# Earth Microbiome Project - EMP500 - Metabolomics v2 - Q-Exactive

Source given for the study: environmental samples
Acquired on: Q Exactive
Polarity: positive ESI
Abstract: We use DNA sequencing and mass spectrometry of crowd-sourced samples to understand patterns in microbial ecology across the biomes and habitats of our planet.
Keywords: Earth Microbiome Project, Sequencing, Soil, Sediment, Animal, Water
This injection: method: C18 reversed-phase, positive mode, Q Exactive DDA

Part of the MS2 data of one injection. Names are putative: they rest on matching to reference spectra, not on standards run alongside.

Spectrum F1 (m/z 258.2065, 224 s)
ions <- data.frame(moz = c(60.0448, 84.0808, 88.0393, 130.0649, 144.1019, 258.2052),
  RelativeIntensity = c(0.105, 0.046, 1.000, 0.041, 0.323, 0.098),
  assignment = c("C2H6NO+ loss of C12H22O2", "C5H10N+ loss of C9H18O3", "C3H6NO2+ loss of C11H22O", NA, "C7H14NO2+ loss of C7H14O", "C14H28NO3+ precursor"))
Call: C14H28NO3+; most likely C14H27NO3 as [M+H]+. No structure assigned.

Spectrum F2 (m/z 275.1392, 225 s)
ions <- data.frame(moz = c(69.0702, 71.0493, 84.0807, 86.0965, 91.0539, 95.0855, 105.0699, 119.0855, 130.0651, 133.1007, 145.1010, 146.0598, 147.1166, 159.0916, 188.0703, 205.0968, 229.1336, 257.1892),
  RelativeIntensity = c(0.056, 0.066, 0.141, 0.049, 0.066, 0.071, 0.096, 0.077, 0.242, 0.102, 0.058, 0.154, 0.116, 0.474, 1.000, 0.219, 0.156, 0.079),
  assignment = c("C5H9+", "C4H7O+", "C5H10N+ loss of C10H9NO3", "C5H12N+ loss of C10H7NO3", "C7H7+ loss of C8H12N2O3", "C7H11+ loss of C8H8N2O3", "C8H9+ loss of C7H10N2O3", "C9H11+ loss of C6H8N2O3", "C9H8N+ loss of C6H11NO3", "C10H13+ loss of C5H6N2O3", "C11H13+ loss of C4H6N2O3", "C9H8NO+ loss of C6H11NO2", "C11H15+ loss of C4H4N2O3", "C10H11N2+ loss of C5H8O3", "C11H10NO2+ loss of C4H9NO", "C11H13N2O2+ loss of C4H6O", "C14H17N2O+ loss of CH2O2", NA))
Call: C15H19N2O3+; most likely C15H18N2O3 as [M+H]+. No structure assigned. Class: Carboxylic acids and derivatives.
Ranked candidates for C15H18N2O3 [M+H]+: C4:0 N-Acyl Tryptophan, CCCC(=O)NC(Cc1c[nH]c2ccccc12)C(=O)O (in silico): 0.12; 3-(1H-indol-3-yl)-2-(2-methylpropanamido)propanoic acid, CC(C)C(=O)NC(Cc1c[nH]c2ccccc12)C(=O)O: 0.05; none of these: 0.83

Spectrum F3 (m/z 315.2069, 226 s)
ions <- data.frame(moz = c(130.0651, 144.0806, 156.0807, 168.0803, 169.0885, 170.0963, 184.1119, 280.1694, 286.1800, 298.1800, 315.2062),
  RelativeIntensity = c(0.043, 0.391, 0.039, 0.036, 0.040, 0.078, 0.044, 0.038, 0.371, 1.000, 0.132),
  assignment = c("C9H8N+ loss of C10H19NO2", "C10H10N+ loss of C9H17NO2", NA, NA, NA, "C12H12N+ loss of C7H15NO2", "C13H14N+ loss of C6H13NO2", NA, "C18H24NO2+ loss of CH3N", "C19H24NO2+ loss of NH3", "C19H27N2O2+ precursor"))
Call: C19H27N2O2+; most likely C19H26N2O2 as [M+H]+. No structure assigned.
Ranked candidates for C19H26N2O2 [M+H]+: O=C(O)CCCCCCCC1NCCc2c1[nH]c1ccccc21 (in silico): 0.17; none of these: 0.83

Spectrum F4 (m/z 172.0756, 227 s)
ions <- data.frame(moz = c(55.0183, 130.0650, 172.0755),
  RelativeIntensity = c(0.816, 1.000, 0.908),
  assignment = c("C3H3O+ loss of C8H7N", "C9H8N+ loss of C2H2O", "C11H10NO+ precursor"))
Call: Ion formula C11H10NO+; adduct and structure open.

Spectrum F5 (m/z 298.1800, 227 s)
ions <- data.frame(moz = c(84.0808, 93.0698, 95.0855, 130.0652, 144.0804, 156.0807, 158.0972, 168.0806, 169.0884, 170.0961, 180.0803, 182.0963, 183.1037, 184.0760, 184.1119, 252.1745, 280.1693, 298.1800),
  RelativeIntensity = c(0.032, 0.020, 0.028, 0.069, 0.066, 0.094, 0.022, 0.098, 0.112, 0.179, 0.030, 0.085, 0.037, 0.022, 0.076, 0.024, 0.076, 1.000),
  assignment = c("C5H10N+", "C7H9+", "C7H11+", "C9H8N+ loss of C10H16O2", "C10H10N+ loss of C9H14O2", "C11H10N+ loss of C8H14O2", "C11H12N+ loss of C8H12O2", "C12H10N+ loss of C7H14O2", "C12H11N+•", "C12H12N+ loss of C7H12O2", "C13H10N+ loss of C6H14O2", "C13H12N+ loss of C6H12O2", "C13H13N+•", "C12H10NO+ loss of C7H14O", "C13H14N+ loss of C6H10O2", "C18H22N+ loss of CH2O2", "C19H22NO+ loss of H2O", "C19H24NO2+ precursor"))
Call: Ion formula C19H24NO2+; adduct and structure open.

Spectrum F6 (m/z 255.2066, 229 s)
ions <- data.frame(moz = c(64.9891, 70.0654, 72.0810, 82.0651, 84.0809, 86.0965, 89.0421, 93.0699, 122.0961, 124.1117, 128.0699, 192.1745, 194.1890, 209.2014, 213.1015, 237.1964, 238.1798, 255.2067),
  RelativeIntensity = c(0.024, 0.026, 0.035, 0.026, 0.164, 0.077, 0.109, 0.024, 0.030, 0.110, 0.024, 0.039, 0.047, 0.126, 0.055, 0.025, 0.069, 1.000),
  assignment = c(NA, "C4H8N+ loss of C10H19NO2", "C4H10N+ loss of C10H17NO2", "C5H8N+ loss of C9H19NO2", "C5H10N+ loss of C9H17NO2", "C5H12N+ loss of C9H15NO2", NA, "C7H9+ loss of C7H18N2O2", "C8H12N+ loss of C6H15NO2", "C8H14N+ loss of C6H13NO2", "C6H10NO2+ loss of C8H17N", "C13H22N+ loss of CH5NO2", NA, "C13H25N2+ loss of CH2O2", NA, "C14H25N2O+ loss of H2O", "C14H24NO2+ loss of NH3", "C14H27N2O2+ precursor"))
Call: Tentative composition C14H27N2O2+. Class: Carboxylic acids and derivatives.

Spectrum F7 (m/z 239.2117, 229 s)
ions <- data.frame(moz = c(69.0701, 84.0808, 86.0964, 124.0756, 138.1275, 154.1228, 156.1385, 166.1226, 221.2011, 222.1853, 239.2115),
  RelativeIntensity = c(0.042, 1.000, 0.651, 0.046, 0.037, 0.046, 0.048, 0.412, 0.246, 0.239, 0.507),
  assignment = c("C5H9+ loss of C9H18N2O", "C5H10N+ loss of C9H17NO", "C5H12N+ loss of C9H15NO", "C7H10NO+ loss of C7H17N", NA, "C9H16NO+ loss of C5H11N", "C9H18NO+ loss of C5H9N", "C10H16NO+ loss of C4H11N", "C14H25N2+ loss of H2O", "C14H24NO+ loss of NH3", "C14H27N2O+ precursor"))
Call: Ion formula C14H27N2O+; adduct and structure open.

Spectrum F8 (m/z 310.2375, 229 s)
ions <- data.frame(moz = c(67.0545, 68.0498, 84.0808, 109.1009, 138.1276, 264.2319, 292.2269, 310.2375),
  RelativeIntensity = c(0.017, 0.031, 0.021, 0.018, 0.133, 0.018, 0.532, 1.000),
  assignment = c(NA, "C4H6N+", "C5H10N+", NA, "C9H16N+ loss of C9H16O3", NA, "C18H30NO2+ loss of H2O", "C18H32NO3+ precursor"))
Call: Ion formula C18H32NO3+; adduct and structure open.

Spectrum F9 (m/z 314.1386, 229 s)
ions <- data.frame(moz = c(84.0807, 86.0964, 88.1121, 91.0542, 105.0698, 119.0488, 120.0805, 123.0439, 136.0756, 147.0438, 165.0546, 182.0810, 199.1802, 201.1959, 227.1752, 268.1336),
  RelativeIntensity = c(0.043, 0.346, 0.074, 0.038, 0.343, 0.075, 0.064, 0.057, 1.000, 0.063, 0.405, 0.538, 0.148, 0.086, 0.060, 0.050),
  assignment = c(NA, NA, NA, "C7H7+", "C8H9+", "C8H7O+ loss of C10H13NO3", NA, "C7H7O2+ loss of C11H13NO2", "C8H10NO+ loss of C10H10O3", "C9H7O2+ loss of C9H13NO2", "C9H9O3+ loss of C9H11NO", "C9H12NO3+ loss of C9H8O", NA, NA, NA, "C17H18NO2+ loss of CH2O2"))
Call: Level 3: C18H19NO4 | [M+H]+ | O=C(CCc1ccccc1)NC(Cc1ccc(O)cc1)C(=O)O or isomer

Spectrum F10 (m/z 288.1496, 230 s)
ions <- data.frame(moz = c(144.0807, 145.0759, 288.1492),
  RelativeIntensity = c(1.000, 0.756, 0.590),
  assignment = c("C10H10N+ loss of C9H8N2", "C9H9N2+ loss of C10H9N", "C19H18N3+ precursor"))
Call: C19H18N3+; most likely C19H17N3 as [M+H]+. No structure assigned. Class: Indoles and derivatives.

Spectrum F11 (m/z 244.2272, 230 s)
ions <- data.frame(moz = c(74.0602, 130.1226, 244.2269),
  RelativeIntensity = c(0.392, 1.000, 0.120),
  assignment = c("C3H8NO+ loss of C11H22O", "C7H16NO+ loss of C7H14O", "C14H30NO2+ precursor"))
Call: C14H30NO2+; most likely C14H29NO2 as [M+H]+. No structure assigned.

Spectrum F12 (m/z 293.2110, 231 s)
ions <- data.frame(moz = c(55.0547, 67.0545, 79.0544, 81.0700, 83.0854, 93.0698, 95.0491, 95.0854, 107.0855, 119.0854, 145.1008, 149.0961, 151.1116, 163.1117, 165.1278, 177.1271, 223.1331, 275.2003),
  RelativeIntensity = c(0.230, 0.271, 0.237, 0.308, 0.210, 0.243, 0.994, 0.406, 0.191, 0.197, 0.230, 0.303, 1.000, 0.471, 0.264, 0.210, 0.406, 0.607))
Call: Unassigned.

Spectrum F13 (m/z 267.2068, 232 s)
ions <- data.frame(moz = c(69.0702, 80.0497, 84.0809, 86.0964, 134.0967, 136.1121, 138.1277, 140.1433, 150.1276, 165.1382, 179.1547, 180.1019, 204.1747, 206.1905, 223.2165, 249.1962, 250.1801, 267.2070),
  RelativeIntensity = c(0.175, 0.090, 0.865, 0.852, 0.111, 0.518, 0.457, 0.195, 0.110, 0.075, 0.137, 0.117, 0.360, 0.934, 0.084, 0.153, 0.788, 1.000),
  assignment = c("C5H9+ loss of C10H18N2O2", "C5H6N+ loss of C10H21NO2", "C5H10N+ loss of C10H17NO2", "C5H12N+ loss of C10H15NO2", "C9H12N+ loss of C6H15NO2", "C9H14N+ loss of C6H13NO2", "C9H16N+ loss of C6H11NO2", "C9H18N+ loss of C6H9NO2", "C10H16N+ loss of C5H11NO2", "C10H17N2+ loss of C5H10O2", "C11H19N2+ loss of C4H8O2", "C10H14NO2+ loss of C5H13N", "C14H22N+ loss of CH5NO2", "C14H24N+ loss of CH3NO2", "C14H27N2+ loss of CO2", "C15H25N2O+ loss of H2O", "C15H24NO2+ loss of NH3", "C15H27N2O2+ precursor"))
Call: C15H27N2O2+; most likely C15H26N2O2 as [M+H]+. No structure assigned.

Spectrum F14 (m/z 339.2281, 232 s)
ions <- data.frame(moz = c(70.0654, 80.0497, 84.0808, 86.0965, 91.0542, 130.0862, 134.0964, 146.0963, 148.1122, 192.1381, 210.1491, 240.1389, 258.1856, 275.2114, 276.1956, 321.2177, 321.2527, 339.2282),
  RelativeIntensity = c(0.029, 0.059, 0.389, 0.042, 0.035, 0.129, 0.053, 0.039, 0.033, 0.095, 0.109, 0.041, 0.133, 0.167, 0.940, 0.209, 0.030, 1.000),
  assignment = c(NA, "C5H6N+", "C5H10N+", "C5H12N+", NA, "C6H12NO2+", "C9H12N+", "C10H12N+ loss of C8H19NO4", NA, "C12H18NO+ loss of C6H13NO3", "C12H20NO2+ loss of C6H11NO2", "C16H18NO+ loss of C2H13NO3", "C17H24NO+ loss of CH7NO3", "C17H27N2O+ loss of CH2O2 + H2O", "C17H26NO2+ loss of CH5NO2", "C18H29N2O3+ loss of H2O", NA, "C18H31N2O4+ precursor"))
Call: Tentative composition C18H31N2O4+.
Ranked candidates for C18H30N2O4 [M+H]+: NC(CCCCn1cccc1CCCCCCCC(=O)O)C(=O)O (in silico): 0.16; none of these: 0.84

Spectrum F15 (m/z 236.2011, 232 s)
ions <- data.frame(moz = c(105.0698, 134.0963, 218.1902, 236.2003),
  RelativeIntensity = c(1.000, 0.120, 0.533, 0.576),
  assignment = c("C8H9+ loss of C7H17NO", "C9H12N+ loss of C6H14O", "C15H24N+ loss of H2O", "C15H26NO+ precursor"))
Call: C15H26NO+; most likely C15H25NO as [M+H]+. No structure assigned.

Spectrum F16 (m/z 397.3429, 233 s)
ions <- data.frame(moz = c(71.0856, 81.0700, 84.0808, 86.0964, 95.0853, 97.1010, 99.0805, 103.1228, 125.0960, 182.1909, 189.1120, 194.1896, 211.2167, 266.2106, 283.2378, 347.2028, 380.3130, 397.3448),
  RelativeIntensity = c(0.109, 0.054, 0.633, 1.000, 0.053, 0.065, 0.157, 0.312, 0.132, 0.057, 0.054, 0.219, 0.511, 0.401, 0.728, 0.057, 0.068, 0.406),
  assignment = c("C5H11+", "C6H9+", "C5H10N+", "C5H12N+", "C7H11+", "C7H13+", "C6H11O+", "C5H15N2+", "C8H13O+", "C12H24N+", NA, "C13H24N+", "C13H27N2+ loss of C10H18O3", "C16H28NO2+ loss of C7H17NO", "C16H31N2O2+ loss of C7H14O", NA, NA, "C23H45N2O3+ precursor"))
Call: Tentative composition C23H45N2O3+.

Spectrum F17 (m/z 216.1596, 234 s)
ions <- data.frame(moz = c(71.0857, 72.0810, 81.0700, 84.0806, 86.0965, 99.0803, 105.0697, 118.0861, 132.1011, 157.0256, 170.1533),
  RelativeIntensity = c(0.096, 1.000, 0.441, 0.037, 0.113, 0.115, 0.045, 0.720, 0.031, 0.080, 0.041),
  assignment = c("C5H11+ loss of C6H11NO3", "C4H10N+ loss of C7H12O3", "C6H9+ loss of C5H13NO3", NA, "C5H12N+ loss of C6H10O3", "C6H11O+ loss of C5H11NO2", "C8H9+ loss of C3H13NO3", "C5H12NO2+ loss of C6H10O", "C6H14NO2+ loss of C5H8O", NA, "C10H20NO+ loss of CH2O2"))
Call: Level 3: related to the [M+H]+ ion of a known compound, CCCCCCCCC(=O)NC(CCC)C(=O)O, with -C3H6 (-42.0470 Da). Ion C11H22NO3+, neutral C11H21NO3. Likely change: C3H6 fewer (shorter chain). The formula is firmer than the structure.

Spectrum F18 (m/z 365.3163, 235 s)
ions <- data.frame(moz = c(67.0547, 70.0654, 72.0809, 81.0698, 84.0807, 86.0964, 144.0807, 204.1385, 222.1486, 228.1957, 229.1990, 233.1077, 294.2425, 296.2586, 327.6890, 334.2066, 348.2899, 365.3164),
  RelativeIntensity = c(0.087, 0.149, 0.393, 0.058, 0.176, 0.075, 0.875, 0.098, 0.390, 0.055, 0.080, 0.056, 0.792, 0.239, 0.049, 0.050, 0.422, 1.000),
  assignment = c("C5H7+", "C4H8N+", "C4H10N+", "C6H9+", "C5H10N+", "C5H12N+", "C10H10N+", NA, "C13H20NO2+ loss of C9H21N", "C13H26NO2+ loss of C9H15N", NA, NA, "C18H32NO2+ loss of C4H9N", "C18H34NO2+ loss of C4H7N", NA, NA, "C22H38NO2+ loss of NH3", "C22H41N2O2+ precursor"))
Call: Ion formula C22H41N2O2+; adduct and structure open.

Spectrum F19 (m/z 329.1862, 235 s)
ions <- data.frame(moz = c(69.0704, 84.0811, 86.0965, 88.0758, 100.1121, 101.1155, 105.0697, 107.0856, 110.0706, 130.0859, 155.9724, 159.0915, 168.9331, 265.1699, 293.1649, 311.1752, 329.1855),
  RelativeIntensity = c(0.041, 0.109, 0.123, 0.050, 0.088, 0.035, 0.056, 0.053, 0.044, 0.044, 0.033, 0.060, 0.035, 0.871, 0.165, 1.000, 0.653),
  assignment = c("C5H9+", "C5H10N+", "C5H12N+", "C4H10NO+", "C6H14N+", NA, "C8H9+", "C8H11+", NA, "C6H12NO2+ loss of C13H13NO", NA, "C10H11N2+ loss of C9H14O3", NA, "C18H21N2+ loss of CH2O2 + H2O", "C19H21N2O+ loss of 2 H2O", "C19H23N2O2+ loss of H2O", "C19H25N2O3+ precursor"))
Call: Tentative composition C19H25N2O3+.

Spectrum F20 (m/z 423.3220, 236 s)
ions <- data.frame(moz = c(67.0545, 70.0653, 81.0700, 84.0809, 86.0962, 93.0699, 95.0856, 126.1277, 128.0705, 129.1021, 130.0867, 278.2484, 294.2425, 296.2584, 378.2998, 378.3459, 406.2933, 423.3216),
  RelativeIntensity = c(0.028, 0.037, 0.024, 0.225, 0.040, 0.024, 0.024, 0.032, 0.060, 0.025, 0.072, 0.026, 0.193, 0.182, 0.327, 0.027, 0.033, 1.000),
  assignment = c("C5H7+", "C4H8N+", "C6H9+", "C5H10N+", "C5H12N+", "C7H9+", "C7H11+", "C8H16N+", "C6H10NO2+", "C6H13N2O+", "C6H12NO2+", "C18H32NO+ loss of C6H11NO3", "C18H32NO2+ loss of C6H11NO2", "C18H34NO2+ loss of C6H9NO2", "C23H40NO3+ loss of CH3NO", NA, NA, "C24H43N2O4+ precursor"))
Call: Tentative composition C24H43N2O4+.

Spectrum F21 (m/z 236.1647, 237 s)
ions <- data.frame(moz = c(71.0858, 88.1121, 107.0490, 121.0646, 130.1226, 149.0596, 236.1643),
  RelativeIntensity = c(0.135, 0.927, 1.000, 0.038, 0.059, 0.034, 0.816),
  assignment = c("C5H11+ loss of C9H11NO2", "C5H14N+ loss of C9H8O2", "C7H7O+ loss of C7H15NO", NA, "C7H16NO+ loss of C7H6O", NA, "C14H22NO2+ precursor"))
Call: C14H22NO2+; most likely C14H21NO2 as [M+H]+. No structure assigned. Class: Phenols.
Ranked candidates for C14H21NO2 [M+H]+: CCC(C)CNC(=O)CCc1ccc(O)cc1 (in silico): 0.07; CCCCCNC(=O)CCc1ccc(O)cc1 (in silico): 0.06; CC(C)CCNC(=O)CCc1ccc(O)cc1 (in silico): 0.04; none of these: 0.83

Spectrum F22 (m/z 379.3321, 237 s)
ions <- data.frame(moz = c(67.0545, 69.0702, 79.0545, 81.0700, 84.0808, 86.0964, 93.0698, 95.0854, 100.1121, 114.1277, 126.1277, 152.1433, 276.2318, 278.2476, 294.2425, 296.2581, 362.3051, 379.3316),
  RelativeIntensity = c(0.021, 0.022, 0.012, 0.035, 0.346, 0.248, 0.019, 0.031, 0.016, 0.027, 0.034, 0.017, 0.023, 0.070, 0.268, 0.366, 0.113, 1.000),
  assignment = c("C5H7+", "C5H9+", NA, "C6H9+", "C5H10N+", "C5H12N+", "C7H9+", "C7H11+", "C6H14N+", "C7H16N+", "C8H16N+", "C10H18N+", "C18H30NO+ loss of C5H13NO", "C18H32NO+ loss of C5H11NO", "C18H32NO2+ loss of C5H11N", "C18H34NO2+ loss of C5H9N", "C23H40NO2+ loss of NH3", "C23H43N2O2+ precursor"))
Call: Ion formula C23H43N2O2+; adduct and structure open.

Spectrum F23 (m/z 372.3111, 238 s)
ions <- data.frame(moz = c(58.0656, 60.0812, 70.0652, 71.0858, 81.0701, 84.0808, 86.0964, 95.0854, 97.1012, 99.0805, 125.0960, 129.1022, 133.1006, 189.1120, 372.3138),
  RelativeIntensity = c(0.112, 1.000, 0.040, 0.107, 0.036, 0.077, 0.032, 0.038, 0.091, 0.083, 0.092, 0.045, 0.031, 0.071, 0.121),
  assignment = c("C3H8N+", "C3H10N+", NA, "C5H11+", NA, "C5H10N+", NA, NA, "C7H13+", "C6H11O+", "C8H13O+", NA, NA, "C9H17O4+ loss of C12H25N", "C21H42NO4+ precursor"))
Call: Ion formula C21H42NO4+; adduct and structure open.

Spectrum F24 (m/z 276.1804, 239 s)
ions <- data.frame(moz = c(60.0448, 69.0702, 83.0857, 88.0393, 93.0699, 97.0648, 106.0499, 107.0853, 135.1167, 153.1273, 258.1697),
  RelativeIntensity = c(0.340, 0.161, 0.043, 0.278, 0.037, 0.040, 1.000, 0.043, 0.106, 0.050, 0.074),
  assignment = c("C2H6NO+", "C5H9+", "C6H11+ loss of C7H15NO5", "C3H6NO2+ loss of C10H20O3", NA, "C6H9O+ loss of C7H17NO4", "C3H8NO3+ loss of C10H18O2", "C8H11+ loss of C5H15NO5", "C10H15+ loss of C3H11NO5", "C10H17O+ loss of C3H9NO4", "C13H24NO4+ loss of H2O"))
Call: C13H26NO5+; most likely C13H25NO5 as [M+H]+. No structure assigned.
Ranked candidates for C13H25NO5 [M+H]+: 3-hydroxydecanoyl serine, CCCCCCCC(O)CC(=O)NC(CO)C(=O)O: 0.20; none of these: 0.80

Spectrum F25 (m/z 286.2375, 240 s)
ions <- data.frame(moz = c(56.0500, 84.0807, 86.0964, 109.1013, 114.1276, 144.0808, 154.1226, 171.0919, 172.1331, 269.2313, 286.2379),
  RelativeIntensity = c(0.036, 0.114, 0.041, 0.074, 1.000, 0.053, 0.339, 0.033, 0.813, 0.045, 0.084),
  assignment = c(NA, "C5H10N+", "C5H12N+", "C8H13+ loss of C8H19NO3", "C7H16N+ loss of C9H16O3", NA, "C9H16NO+ loss of C7H16O2", NA, "C9H18NO2+ loss of C7H14O", NA, "C16H32NO3+ precursor"))
Call: C16H32NO3+; most likely C16H31NO3 as [M+H]+. No structure assigned.

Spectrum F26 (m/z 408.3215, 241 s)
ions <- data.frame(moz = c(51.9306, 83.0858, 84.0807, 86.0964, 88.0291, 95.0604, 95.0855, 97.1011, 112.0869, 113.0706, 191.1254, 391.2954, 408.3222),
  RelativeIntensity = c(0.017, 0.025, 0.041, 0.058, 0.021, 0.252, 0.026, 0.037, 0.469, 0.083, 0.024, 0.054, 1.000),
  assignment = c(NA, "C6H11+", "C5H10N+", "C5H12N+", NA, "C5H7N2+", "C7H11+", "C7H13+", "C5H10N3+", "C5H9N2O+", NA, "C23H39N2O3+ loss of NH3", "C23H42N3O3+ precursor"))
Call: C23H42N3O3+; most likely C23H41N3O3 as [M+H]+. No structure assigned.
Ranked candidates for C23H41N3O3 [M+H]+: O=C(O)CCCCCCCCCCCCCCCCC(=O)NCCc1cnc[nH]1 (in silico): 0.11; CCCCCCCCCCCCCCCCC(=O)NC(Cc1ncc[nH]1)C(=O)O: 0.09; 2-(heptadecanoylamino)-3-(1H-imidazol-5-yl)propanoic acid, CCCCCCCCCCCCCCCCC(=O)NC(Cc1cnc[nH]1)C(=O)O (in silico): 0.03; none of these: 0.77

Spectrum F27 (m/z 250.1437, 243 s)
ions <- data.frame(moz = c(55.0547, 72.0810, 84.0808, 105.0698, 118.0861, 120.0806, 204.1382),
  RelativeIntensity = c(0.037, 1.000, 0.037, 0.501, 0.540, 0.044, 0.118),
  assignment = c(NA, "C4H10N+ loss of C10H10O3", NA, "C8H9+ loss of C6H11NO3", "C5H12NO2+ loss of C9H8O", "C8H10N+ loss of C6H10O3", "C13H18NO+ loss of CH2O2"))
Call: Ion formula C14H20NO3+; adduct and structure open.

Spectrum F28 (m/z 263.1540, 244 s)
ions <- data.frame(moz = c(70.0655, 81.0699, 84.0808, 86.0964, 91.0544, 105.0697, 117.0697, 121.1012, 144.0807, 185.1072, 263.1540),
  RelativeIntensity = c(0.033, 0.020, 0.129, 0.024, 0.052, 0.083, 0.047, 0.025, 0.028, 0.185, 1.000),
  assignment = c("C4H8N+ loss of C14H11N", "C6H9+ loss of C12H10N2", "C5H10N+ loss of C13H9N", "C5H12N+ loss of C13H7N", "C7H7+ loss of C11H12N2", "C8H9+ loss of C10H10N2", "C9H9+ loss of C9H10N2", "C9H13+ loss of C9H6N2", "C10H10N+ loss of C8H9N", "C12H13N2+ loss of C6H6", "C18H19N2+ precursor"))
Call: Ion formula C18H19N2+; adduct and structure open.

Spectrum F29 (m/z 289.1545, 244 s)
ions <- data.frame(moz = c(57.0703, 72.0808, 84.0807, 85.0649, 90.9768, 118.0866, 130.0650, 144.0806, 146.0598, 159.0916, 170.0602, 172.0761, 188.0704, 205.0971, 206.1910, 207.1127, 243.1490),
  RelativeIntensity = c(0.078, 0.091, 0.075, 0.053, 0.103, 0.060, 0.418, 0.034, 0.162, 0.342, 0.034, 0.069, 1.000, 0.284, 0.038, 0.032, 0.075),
  assignment = c("C4H9+", NA, NA, "C5H9O+", NA, NA, "C9H8N+ loss of C7H13NO3", "C10H10N+ loss of C6H11NO3", "C9H8NO+ loss of C7H13NO2", "C10H11N2+ loss of C6H10O3", "C11H8NO+ loss of C5H13NO2", NA, "C11H10NO2+ loss of C5H11NO", "C11H13N2O2+ loss of C5H8O", NA, NA, "C15H19N2O+ loss of CH2O2"))
Call: Tentative: Trp-C5:0 (C16H20N2O3, [M+H]+), CCCCC(=O)NC(Cc1c[nH]c2ccccc12)C(=O)O, or a close isomer.
